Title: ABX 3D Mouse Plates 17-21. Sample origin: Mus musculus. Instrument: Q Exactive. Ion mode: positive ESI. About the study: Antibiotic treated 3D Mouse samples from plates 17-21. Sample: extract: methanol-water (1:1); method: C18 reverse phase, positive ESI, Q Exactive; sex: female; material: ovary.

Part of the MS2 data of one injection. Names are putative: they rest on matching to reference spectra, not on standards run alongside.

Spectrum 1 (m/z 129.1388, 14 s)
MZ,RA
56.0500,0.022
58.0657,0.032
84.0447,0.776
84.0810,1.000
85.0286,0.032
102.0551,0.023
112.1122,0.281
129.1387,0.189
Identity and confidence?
The ion is C7H17N2+. Possibly formed in the source.
Peaks:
84.0810 = C5H10N+ loss of C2H7N
112.1122 = C7H14N+ loss of NH3
129.1387 = precursor

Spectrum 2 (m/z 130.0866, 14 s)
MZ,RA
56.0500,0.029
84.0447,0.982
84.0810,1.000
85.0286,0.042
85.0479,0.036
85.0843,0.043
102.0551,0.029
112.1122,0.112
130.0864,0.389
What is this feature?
The ion is C6H12NO2+. Class: Carboxylic acids and derivatives.
Peaks:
84.0447 = C4H6NO+ loss of C2H6O
84.0810 = C5H10N+ loss of CH2O2
85.0286 = C4H5O2+ loss of C2H7N
130.0864 = precursor

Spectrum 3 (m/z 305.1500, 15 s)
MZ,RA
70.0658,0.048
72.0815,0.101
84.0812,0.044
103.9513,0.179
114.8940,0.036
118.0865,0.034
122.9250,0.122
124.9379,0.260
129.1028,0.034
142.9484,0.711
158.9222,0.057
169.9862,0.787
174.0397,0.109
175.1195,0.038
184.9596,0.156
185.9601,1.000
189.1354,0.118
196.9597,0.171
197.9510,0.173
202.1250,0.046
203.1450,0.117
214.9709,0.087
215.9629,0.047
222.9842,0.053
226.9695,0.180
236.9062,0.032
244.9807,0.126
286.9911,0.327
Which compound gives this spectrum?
No confident match or formula.

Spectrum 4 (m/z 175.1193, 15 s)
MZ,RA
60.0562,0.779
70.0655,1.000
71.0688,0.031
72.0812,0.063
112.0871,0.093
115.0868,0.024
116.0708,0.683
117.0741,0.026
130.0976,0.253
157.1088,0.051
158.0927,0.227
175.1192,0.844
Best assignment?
Level 2: Arginine | C6H14N4O2 | [M+H]+ | N=C(N)NCCCC(N)C(=O)O.
Peaks:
70.0655 = C4H8N+
72.0812 = C4H10N+
112.0871 = C5H10N3+ loss of CH5NO2
115.0868 = C5H11N2O+ loss of CH4N2O
116.0708 = C5H10NO2+ loss of CH5N3
130.0976 = C5H12N3O+ loss of CH3NO
157.1088 = C6H13N4O+ loss of H2O
158.0927 = C6H12N3O2+ loss of NH3
175.1192 = precursor

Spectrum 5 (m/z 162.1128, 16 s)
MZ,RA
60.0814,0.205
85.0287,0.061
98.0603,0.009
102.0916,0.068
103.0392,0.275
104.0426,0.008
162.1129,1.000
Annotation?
The ion is C7H16NO3+.
Peaks:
60.0814 = C3H10N+
85.0287 = C4H5O2+ loss of C3H11NO
102.0916 = C5H12NO+ loss of C2H4O2
103.0392 = C4H7O3+ loss of C3H9N
162.1129 = precursor

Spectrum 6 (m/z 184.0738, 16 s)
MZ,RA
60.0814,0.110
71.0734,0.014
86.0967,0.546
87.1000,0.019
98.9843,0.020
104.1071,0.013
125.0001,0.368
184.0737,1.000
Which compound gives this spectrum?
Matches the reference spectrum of Phosphocholine. Formula C5H15NO4P, ion [M]+, structure C[N+](C)(C)CCOP(=O)(O)O. Belongs to Organic nitrogen compounds > Organonitrogen compounds.
Peaks:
60.0814 = C3H10N+ protonated trimethylamine
86.0967 = C5H12N+ loss of H3PO4
98.9843 = H4O4P+ loss of C5H11N
104.1071 = C5H14NO+ choline
125.0001 = C2H6O4P+ loss of C3H9N
184.0737 = precursor

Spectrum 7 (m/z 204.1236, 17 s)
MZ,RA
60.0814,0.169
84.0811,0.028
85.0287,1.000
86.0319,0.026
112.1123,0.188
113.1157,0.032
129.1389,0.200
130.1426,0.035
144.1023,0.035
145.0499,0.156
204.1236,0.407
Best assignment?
[M]+ of C9H18NO4. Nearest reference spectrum Acetylcarnitine, CC(=O)OC(CC(=O)O)C[N+](C)(C)C; the fit is partial, so an isomer is as likely. Belongs to Lipids and lipid-like molecules > Fatty Acyls.
Peaks:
60.0814 = C3H10N+
85.0287 = C4H5O2+
144.1023 = C7H14NO2+ loss of C2H4O2
145.0499 = C6H9O4+ loss of C3H9N
204.1236 = precursor

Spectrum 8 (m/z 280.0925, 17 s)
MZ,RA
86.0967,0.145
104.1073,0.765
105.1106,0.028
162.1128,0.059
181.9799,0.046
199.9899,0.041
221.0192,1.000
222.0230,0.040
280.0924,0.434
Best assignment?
Best structure, with high confidence: Glycero-3-phosphocholine, C[N+](C)(C)CCOP(=O)([O-])OCC(O)CO (C8H20NO6P, [M+Na]+). Class: Glycerophospholipids.
Peaks:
86.0967 = C5H12N+
104.1073 = C5H14NO+ choline
162.1128 = C7H16NO3+
221.0192 = C5H11NaO6P+ loss of C3H9N
280.0924 = precursor
Possible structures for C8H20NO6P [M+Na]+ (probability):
Glycero-3-phosphocholine, C[N+](C)(C)CCOP(=O)([O-])OCC(O)CO: 97%
none of these: 3%

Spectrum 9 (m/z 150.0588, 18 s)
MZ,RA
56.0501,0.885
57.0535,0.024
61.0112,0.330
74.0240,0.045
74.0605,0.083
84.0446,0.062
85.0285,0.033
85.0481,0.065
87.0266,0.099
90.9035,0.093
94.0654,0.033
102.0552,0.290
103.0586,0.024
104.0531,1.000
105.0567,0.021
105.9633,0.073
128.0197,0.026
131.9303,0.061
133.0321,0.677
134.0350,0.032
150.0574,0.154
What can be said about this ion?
Level 2: Methionine | C5H11NO2S | [M+H]+ | CSCCC(N)C(=O)O.
Peaks:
56.0501 = C3H6N+ loss of C2H6O2S
61.0112 = C2H5S+ loss of C3H7NO2
74.0240 = C2H4NO2+ loss of C3H8S
74.0605 = C3H8NO+ loss of C2H4OS
84.0446 = C4H6NO+ loss of CH6OS
85.0285 = C4H5O2+ loss of CH7NS
87.0266 = C4H7S+ loss of CH5NO2
102.0552 = C4H8NO2+ loss of CH4S
104.0531 = C4H10NS+ loss of CH2O2
133.0321 = C5H9O2S+ loss of NH3
150.0574 = precursor

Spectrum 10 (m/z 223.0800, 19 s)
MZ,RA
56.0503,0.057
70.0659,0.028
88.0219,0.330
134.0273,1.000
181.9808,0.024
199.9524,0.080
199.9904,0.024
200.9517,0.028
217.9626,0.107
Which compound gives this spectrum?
Not annotated.

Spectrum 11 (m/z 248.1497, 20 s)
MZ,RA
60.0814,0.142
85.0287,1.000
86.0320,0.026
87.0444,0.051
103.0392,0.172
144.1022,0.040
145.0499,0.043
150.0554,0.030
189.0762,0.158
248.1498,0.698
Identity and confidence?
CAR 4:0;O, C11H21NO5, [M+H]+ (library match).
Peaks:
60.0814 = C3H10N+
85.0287 = C4H5O2+
103.0392 = C4H7O3+
144.1022 = C7H14NO2+
189.0762 = C8H13O5+ loss of C3H9N
248.1498 = precursor

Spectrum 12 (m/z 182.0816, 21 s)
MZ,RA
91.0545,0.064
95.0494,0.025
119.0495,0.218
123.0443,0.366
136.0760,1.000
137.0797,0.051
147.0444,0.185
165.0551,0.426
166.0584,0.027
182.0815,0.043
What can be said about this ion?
C9H11NO3, seen as [M+H]+. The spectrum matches Tyrosine, NC(Cc1ccc(O)cc1)C(=O)O (MSI level 2). Belongs to Organic acids and derivatives / Carboxylic acids and derivatives.
Peaks:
91.0545 = C7H7+ loss of C2H5NO3
95.0494 = C6H7O+ loss of C3H5NO2
119.0495 = C8H7O+ loss of CH5NO2
123.0443 = C7H7O2+ loss of C2H5NO
136.0760 = C8H10NO+ loss of CH2O2
147.0444 = C9H7O2+ loss of H2O + NH3
165.0551 = C9H9O3+ loss of NH3
182.0815 = precursor
